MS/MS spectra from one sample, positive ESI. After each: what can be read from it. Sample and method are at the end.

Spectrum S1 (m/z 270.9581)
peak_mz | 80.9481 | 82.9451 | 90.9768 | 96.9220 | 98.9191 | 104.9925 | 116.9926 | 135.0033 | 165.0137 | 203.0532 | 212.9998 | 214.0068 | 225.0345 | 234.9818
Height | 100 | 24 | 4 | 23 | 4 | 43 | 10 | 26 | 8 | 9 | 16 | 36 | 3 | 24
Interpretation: No annotation. RT = 0.3 min

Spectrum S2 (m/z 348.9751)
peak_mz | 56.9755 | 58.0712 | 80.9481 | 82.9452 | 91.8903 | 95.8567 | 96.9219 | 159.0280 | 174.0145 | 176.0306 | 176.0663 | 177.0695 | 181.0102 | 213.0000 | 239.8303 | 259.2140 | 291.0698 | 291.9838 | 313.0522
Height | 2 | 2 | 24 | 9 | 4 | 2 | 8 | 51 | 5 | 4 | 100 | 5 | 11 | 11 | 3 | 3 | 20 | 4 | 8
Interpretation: Unassigned. RT = 0.3 min

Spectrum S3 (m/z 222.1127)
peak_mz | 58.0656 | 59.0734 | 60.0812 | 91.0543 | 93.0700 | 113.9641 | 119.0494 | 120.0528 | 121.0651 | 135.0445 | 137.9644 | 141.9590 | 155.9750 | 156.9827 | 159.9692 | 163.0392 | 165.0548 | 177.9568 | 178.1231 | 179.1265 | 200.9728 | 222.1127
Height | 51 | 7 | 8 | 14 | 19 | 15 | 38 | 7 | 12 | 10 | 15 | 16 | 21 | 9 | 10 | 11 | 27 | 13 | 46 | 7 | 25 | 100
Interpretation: Composition C12H16NO3+; not identified further. Estimated probability 1.00. RT = 1.7 min.
Peak formulas, by exact mass: 58.0656: C3H8N+ | 60.0812: C3H10N+ | 91.0543: C7H7+ | 93.0700: C7H9+ | 119.0494: C8H7O+ | 121.0651: C8H9O+ | 135.0445: C8H7O2+ loss of C4H9NO | 163.0392: C9H7O3+ loss of C3H9N | 165.0548: C9H9O3+ loss of C3H7N | 178.1231: C11H16NO+ loss of CO2 | 222.1127: precursor

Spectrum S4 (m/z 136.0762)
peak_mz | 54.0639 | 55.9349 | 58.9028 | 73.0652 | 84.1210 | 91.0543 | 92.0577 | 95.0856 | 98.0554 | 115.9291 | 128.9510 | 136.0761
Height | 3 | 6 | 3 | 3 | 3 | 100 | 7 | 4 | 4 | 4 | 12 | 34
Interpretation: Composition C8H10NO+; not identified further. Class: Benzene and substituted derivatives. Estimated probability 0.99. RT = 1.8 min.
Peak formulas, by exact mass: 91.0543: C7H7+ loss of CH3NO | 136.0761: precursor

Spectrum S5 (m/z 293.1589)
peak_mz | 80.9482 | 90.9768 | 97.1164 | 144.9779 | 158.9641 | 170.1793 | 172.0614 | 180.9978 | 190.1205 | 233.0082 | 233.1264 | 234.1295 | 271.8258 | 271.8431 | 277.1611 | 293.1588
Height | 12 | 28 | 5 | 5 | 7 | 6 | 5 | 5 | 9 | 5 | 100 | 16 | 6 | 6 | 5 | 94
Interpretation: No confident match or formula. RT = 2.5 min

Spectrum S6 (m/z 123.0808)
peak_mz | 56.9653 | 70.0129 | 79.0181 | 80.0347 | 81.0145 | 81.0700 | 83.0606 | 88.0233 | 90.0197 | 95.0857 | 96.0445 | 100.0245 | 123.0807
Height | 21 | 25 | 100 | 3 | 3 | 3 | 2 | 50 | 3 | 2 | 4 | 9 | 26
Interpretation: Ion C8H11O+, likely [M+H]+ of C8H10O; structure open. Estimated probability 0.99. RT = 2.8 min.
Peak formulas, by exact mass: 79.0181: C5H3O+ loss of C3H8 | 123.0807: precursor
